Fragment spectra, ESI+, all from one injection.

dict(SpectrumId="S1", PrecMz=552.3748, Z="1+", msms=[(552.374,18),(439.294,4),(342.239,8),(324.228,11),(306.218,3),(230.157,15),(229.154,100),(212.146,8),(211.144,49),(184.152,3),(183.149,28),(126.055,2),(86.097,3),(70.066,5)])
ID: Ion C28H50N5O6+, likely [M+H]+ of C28H49N5O6; structure open. Class: Carboxylic acids and derivatives. (p = 0.98). Elutes at 269 s.
Candidates for C28H49N5O6 [M+H]+, with the chance of each: 33% CC(C)CC(N)C(=O)N1CCCC1C(=O)NC(CC(C)C)C(=O)N1CCCC1C(=O)NC(CC(C)C)C(=O)O | 10% CCC(C)C(N)C(=O)N1CCCC1C(=O)NC(C(=O)N1CCCC1C(=O)NC(C(=O)O)C(C)CC)C(C)CC (in silico) | 57% other
Peak formulas, by exact mass: 70.066: C4H8N+ | 183.149: C10H19N2O+ | 211.144: C11H19N2O2+ | 229.154: C11H21N2O3+ | 324.228: C17H30N3O3+ | 342.239: C17H32N3O4+ | 552.374: precursor

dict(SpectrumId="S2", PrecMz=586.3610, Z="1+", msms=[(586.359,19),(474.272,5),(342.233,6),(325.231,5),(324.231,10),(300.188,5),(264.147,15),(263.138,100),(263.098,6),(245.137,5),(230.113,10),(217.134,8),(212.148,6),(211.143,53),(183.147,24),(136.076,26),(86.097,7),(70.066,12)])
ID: Ion C31H48N5O6+, likely [M+H]+ of C31H47N5O6; structure open. (p = 0.94). Elutes at 280 s.
Candidates for C31H47N5O6 [M+H]+, with the chance of each: 27% CC(C)CC(N)C(=O)N1CCCC1C(=O)NC(CC(C)C)C(=O)N1CCCC1C(=O)NC(Cc1ccccc1)C(=O)O | 6% CCC(C)C(NC(=O)C1CCCN1C(=O)C(N)CC(C)C)C(=O)N1CCCC1C(=O)NC(Cc1ccccc1)C(=O)O (in silico) | 3% CCC(C)C(N)C(=O)N1CCCC1C(=O)NC(CC(C)C)C(=O)N1CCCC1C(=O)NC(Cc1ccccc1)C(=O)O (in silico) | 64% other
Peak formulas, by exact mass: 86.097: C5H12N+ | 136.076: C8H10NO+ | 211.143: C9H17N5O+• | 217.134: C13H17N2O+ | 230.113: C9H16N3O4+ | 245.137: C12H21O5+ | 263.098: C8H15N4O6+ | 263.138: C12H17N5O2+• | 264.147: C14H20N2O3+• | 300.188: C9H26N5O6+ | 324.231: C22H30NO+ | 586.359: precursor

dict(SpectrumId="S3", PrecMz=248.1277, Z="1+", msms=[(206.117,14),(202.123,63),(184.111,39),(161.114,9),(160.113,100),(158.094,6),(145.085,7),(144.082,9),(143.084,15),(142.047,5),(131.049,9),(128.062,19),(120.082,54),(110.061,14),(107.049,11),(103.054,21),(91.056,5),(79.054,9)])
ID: Ion C14H18NO3+, likely [M+H]+ of C14H17NO3; structure open. (p = 0.96). Elutes at 287 s.
Candidates for C14H17NO3 [M+H]+, with the chance of each: 44% 2-(4-oxopent-2-en-2-ylamino)-3-phenylpropanoic acid, CC(=O)C=C(C)NC(Cc1ccccc1)C(=O)O | 56% other
Peak formulas, by exact mass: 79.054: C6H7+ | 103.054: C8H7+ | 107.049: C7H7O+ | 110.061: C6H8NO+ | 120.082: C8H10N+ | 128.062: C10H8+• | 131.049: C9H7O+ | 145.085: C7H13O3+ | 160.113: C11H14N+ (loss of C3H4O3) | 184.111: C13H14N+ (loss of CH2O2 + H2O) | 202.123: C13H16NO+ (loss of CH2O2) | 206.117: C12H16NO2+ (loss of C2H2O)

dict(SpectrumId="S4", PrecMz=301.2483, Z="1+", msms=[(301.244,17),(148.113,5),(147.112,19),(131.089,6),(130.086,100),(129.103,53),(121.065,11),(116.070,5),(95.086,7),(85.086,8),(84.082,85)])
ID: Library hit: Lys-C10:0; C16H32N2O3; [M+H]+; CCCCCCCCCC(=O)NC(CCCCN)C(=O)O. Alternative with the same formula: C10:0 N-Acyl Lysine (CCCCCCCCCC(=O)NCCCCC(N)C(=O)O). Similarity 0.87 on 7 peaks. Elutes at 293 s.
Peak formulas, by exact mass: 95.086: C7H11+ | 129.103: C6H13N2O+ | 130.086: C6H12NO2+ | 147.112: C6H15N2O2+

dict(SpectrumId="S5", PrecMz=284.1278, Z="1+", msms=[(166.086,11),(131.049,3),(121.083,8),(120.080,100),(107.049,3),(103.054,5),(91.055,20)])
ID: Level 2: C17H17NO3 | [M+H]+ | O=C(Cc1ccccc1)NC(Cc1ccccc1)C(=O)O. (Organic acids and derivatives / Carboxylic acids and derivatives). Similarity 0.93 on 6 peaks. Elutes at 305 s.
Peak formulas, by exact mass: 91.055: C7H7+ benzyl/tropylium | 103.054: C8H7+ | 107.049: C7H7O+ | 120.080: C8H10N+ phenylalanine immonium | 131.049: C9H7O+ | 166.086: C9H12NO2+ (*NC(Cc1ccccc1)C(=O)O)

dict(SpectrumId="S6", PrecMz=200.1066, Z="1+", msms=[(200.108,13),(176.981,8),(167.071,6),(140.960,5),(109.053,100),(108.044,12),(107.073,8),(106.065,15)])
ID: Ion C13H14NO+, likely [M+H]+ of C13H13NO; structure open. Class: Benzene and substituted derivatives. (p = 0.98). Elutes at 335 s.
Peak formulas, by exact mass: 106.065: C7H8N+ (loss of C6H6O) | 108.044: C6H6NO+ (loss of C7H8) | 109.053: C6H7NO+• | 200.108: precursor

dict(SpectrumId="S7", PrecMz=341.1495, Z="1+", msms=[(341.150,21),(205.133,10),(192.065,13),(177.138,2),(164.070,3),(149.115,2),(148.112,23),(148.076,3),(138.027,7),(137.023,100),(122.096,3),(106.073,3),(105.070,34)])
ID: Ion C19H21N2O4+, likely [M+H]+ of C19H20N2O4; structure open. (p = 0.95). Elutes at 347 s.
Peak formulas, by exact mass: 105.070: C8H9+ | 137.023: C7H5O3+ | 148.112: C10H14N+ | 192.065: C10H10NO3+ | 205.133: C12H17N2O+ | 341.150: precursor

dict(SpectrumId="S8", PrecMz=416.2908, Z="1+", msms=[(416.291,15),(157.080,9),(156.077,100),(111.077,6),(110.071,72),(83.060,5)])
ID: Ion C24H38N3O3+, likely [M+H]+ of C24H37N3O3; structure open. Class: Carboxylic acids and derivatives. (p = 0.98). Elutes at 373 s.
Peak formulas, by exact mass: 83.060: C4H7N2+ | 110.071: C5H8N3+ | 156.077: C6H10N3O2+ | 416.291: precursor

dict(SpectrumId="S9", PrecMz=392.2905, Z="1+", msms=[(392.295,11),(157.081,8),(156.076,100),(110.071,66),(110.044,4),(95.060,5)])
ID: Ion C22H38N3O3+, likely [M+H]+ of C22H37N3O3; structure open. Class: Carboxylic acids and derivatives. (p = 0.99). Elutes at 379 s.
Peak formulas, by exact mass: 95.060: C5H7N2+ | 110.071: C5H8N3+ | 156.076: C6H10N3O2+ | 392.295: precursor

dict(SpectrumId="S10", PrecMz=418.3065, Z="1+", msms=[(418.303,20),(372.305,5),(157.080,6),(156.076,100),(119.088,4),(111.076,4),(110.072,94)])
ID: Ion C24H40N3O3+, likely [M+H]+ of C24H39N3O3; structure open. Class: Carboxylic acids and derivatives. (p = 0.99). Elutes at 392 s.
Peak formulas, by exact mass: 110.072: C5H8N3+ | 156.076: C6H10N3O2+ | 418.303: precursor

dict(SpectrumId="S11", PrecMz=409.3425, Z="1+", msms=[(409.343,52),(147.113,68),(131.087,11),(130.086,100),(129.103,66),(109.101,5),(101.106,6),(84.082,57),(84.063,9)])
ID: Tentative: FA 18:2 amide of lysine (C24H44N2O3, [M+H]+). Compound class: N-acyl amide. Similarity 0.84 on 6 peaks. Elutes at 393 s.
Peak formulas, by exact mass: 84.082: C5H10N+ | 109.101: C8H13+ | 129.103: C6H13N2O+ | 130.086: C6H12NO2+ | 147.113: C6H15N2O2+ | 409.343: precursor

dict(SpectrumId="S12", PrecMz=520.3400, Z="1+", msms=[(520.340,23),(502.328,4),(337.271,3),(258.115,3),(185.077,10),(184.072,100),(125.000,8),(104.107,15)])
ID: lysophosphatidylcholine; LPC 18:2; C26H50NO7P; [M+H]+. Double-bond position and branching are not determined. Elutes at 409 s.
Peak formulas, by exact mass: 104.107: C5H14NO+ | 125.000: C2H6O4P+ | 184.072: C5H15NO4P+ | 520.340: precursor

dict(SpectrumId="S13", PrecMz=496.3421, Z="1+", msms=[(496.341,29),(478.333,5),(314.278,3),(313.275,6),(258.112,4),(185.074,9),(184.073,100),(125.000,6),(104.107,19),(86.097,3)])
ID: Level 3: LPC 16:0 | C24H50NO7P | [M+H]+. Elutes at 421 s.
Peak formulas, by exact mass: 104.107: C5H14NO+ | 125.000: C2H6O4P+ | 184.073: C5H15NO4P+ | 496.341: precursor

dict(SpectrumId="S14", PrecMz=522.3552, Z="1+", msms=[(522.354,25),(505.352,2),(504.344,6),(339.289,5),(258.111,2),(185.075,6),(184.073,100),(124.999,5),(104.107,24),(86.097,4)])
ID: Fragments are those of a lysophosphatidylcholine. Mass fits LPC 18:1, C26H52NO7P, as [M+H]+. Elutes at 431 s.
Peak formulas, by exact mass: 86.097: C5H12N+ | 104.107: C5H14NO+ | 124.999: C2H6O4P+ | 184.073: C5H15NO4P+ | 339.289: C21H39O3+ | 504.344: C26H51NO6P+ (loss of H2O) | 522.354: precursor

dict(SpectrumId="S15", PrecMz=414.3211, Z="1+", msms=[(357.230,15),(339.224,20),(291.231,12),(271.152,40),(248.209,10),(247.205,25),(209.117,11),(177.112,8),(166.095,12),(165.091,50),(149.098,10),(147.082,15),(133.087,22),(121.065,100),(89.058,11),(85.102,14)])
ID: Ion C23H44NO5+, likely [M+NH4]+ of C23H40O5; structure open. (p = 0.99). Elutes at 463 s.
Peak formulas, by exact mass: 85.102: C6H13+ | 121.065: C8H9O+ | 165.091: C10H13O2+ | 209.117: C12H17O3+

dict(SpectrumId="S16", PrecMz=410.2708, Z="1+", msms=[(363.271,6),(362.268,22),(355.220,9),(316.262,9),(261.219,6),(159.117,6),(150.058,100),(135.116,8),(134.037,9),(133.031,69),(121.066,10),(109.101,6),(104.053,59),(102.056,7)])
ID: Ion C23H40NO3S+, likely [M+H]+ of C23H39NO3S; structure open. Class: Carboxylic acids and derivatives. (p = 0.97). Elutes at 475 s.
Peak formulas, by exact mass: 104.053: C4H10NS+ | 109.101: C8H13+ | 133.031: C5H9O2S+ | 135.116: C10H15+ | 150.058: C5H12NO2S+ | 159.117: C12H15+ | 316.262: C21H34NO+ (loss of C2H6O2S) | 362.268: C22H36NO3+ (loss of CH4S)

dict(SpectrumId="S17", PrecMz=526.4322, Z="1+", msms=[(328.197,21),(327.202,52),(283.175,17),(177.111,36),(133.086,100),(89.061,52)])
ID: Ion formula C27H60NO8+; adduct and structure open. Class: Organooxygen compounds. (p = 0.99). Elutes at 488 s.
Peak formulas, by exact mass: 283.175: C12H27O7+ | 327.202: C14H31O8+ | 328.197: C13H30NO8+

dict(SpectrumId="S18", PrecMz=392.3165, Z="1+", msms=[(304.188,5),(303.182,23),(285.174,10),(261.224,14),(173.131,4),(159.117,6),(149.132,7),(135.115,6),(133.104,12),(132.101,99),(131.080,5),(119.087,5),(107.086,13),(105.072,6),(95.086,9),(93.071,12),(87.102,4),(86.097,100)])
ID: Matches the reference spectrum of FA 18:3 amide of leucine: C24H41NO3, ion [M+H]+. Compound class: N-acyl amide. Elutes at 493 s.
Peak formulas, by exact mass: 86.097: C5H12N+ | 93.071: C7H9+ | 95.086: C7H11+ | 107.086: C8H11+ | 132.101: C6H14NO2+ | 149.132: C11H17+ | 173.131: C13H17+

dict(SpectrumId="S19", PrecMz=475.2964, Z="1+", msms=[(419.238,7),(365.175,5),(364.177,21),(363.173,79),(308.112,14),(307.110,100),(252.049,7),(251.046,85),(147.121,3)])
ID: Ion C28H44O4P+, likely [M+H]+ of C28H43O4P; structure open. Class: Organic phosphoric acids and derivatives. (p = 0.90). Elutes at 501 s.
Candidates for C28H43O4P [M+H]+, with the chance of each: 30% bis(2,4-ditert-butylphenyl) hydrogen phosphate, CC(C)(C)c1ccc(OP(=O)(O)Oc2ccc(C(C)(C)C)cc2C(C)(C)C)c(C(C)(C)C)c1 | 7% bis(2,6-ditert-butylphenyl) hydrogen phosphate, CC(C)(C)c1cccc(C(C)(C)C)c1OP(=O)(O)Oc1c(C(C)(C)C)cccc1C(C)(C)C | 4% CC(C)(C)CC(C)(C)c1ccc(OP(=O)(O)Oc2ccc(C(C)(C)CC(C)(C)C)cc2)cc1 | 3% bis(3,5-ditert-butylphenyl) hydrogen phosphate, CC(C)(C)c1cc(OP(=O)(O)Oc2cc(C(C)(C)C)cc(C(C)(C)C)c2)cc(C(C)(C)C)c1 | 56% other
Peak formulas, by exact mass: 251.046: C12H12O4P+ | 307.110: C16H20O4P+ | 363.173: C20H28O4P+

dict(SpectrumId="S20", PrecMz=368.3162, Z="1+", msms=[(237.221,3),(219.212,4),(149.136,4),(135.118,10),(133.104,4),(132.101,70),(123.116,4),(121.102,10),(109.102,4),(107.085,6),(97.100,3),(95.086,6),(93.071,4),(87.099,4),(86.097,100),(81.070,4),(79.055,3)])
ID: Lipid FA 16:1 amide of leucine (C22H41NO3, [M+H]+), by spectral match. Belongs to N-acyl amide. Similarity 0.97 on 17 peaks. Elutes at 504 s.
Peak formulas, by exact mass: 79.055: C6H7+ | 81.070: C6H9+ | 86.097: C5H12N+ | 93.071: C7H9+ | 95.086: C7H11+ | 107.085: C8H11+ | 121.102: C9H13+ | 123.116: C9H15+ | 237.221: C16H29O+

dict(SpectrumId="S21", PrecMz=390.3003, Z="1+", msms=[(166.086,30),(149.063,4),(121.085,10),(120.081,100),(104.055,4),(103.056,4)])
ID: C24H39NO3, seen as [M+H]+. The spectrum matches Phe-C15:0, CCCCCCCCCCCCCCC(=O)NC(Cc1ccccc1)C(=O)O (MSI level 2). Chain, branch and double-bond positions are not determined. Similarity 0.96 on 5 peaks. Elutes at 508 s.
Peak formulas, by exact mass: 120.081: C8H10N+ | 166.086: C9H12NO2+

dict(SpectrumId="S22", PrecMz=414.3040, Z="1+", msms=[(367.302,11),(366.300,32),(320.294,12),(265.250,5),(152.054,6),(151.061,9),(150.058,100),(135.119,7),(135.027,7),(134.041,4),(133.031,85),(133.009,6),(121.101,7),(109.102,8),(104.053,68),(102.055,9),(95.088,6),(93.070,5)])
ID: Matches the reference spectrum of FA 18:1 amide of methionine: C23H43NO3S, ion [M+H]+. Class: N-acyl amide. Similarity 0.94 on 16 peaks. Elutes at 523 s.
Peak formulas, by exact mass: 93.070: C7H9+ | 102.055: C4H8NO2+ | 104.053: C4H10NS+ | 109.102: C8H13+ | 121.101: C9H13+ | 133.031: C5H9O2S+ | 150.058: C5H12NO2S+ | 320.294: C21H38NO+ (loss of C2H6O2S) | 366.300: C22H40NO3+ (loss of CH4S)

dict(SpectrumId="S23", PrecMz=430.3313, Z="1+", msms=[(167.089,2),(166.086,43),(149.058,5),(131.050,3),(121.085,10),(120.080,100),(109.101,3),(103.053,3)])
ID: Ion C27H44NO3+, likely [M+H]+ of C27H43NO3; structure open. Class: Carboxylic acids and derivatives. (p = 1.00). Elutes at 538 s.
Peak formulas, by exact mass: 120.080: C8H10N+ | 166.086: C9H12NO2+

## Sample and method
Source given for the study: food fermentation metagenome
MS platform: maXis
Preparation in this study: Standard ethanol extraction; C18 reversed-phase UHPLC on a Bruker maXis Impact, positive polarity LC-MS/MS.
Material: stilton cheese
Method: C18 RP-UHPLC, positive, maXis Impact
Extract: ethanol
Food category: Cheese_cow_semi_hard_or_soft
Dataset: GFOP - Food - Plate7 cheese
Tags: Global FoodOmics Food cheese untargeted
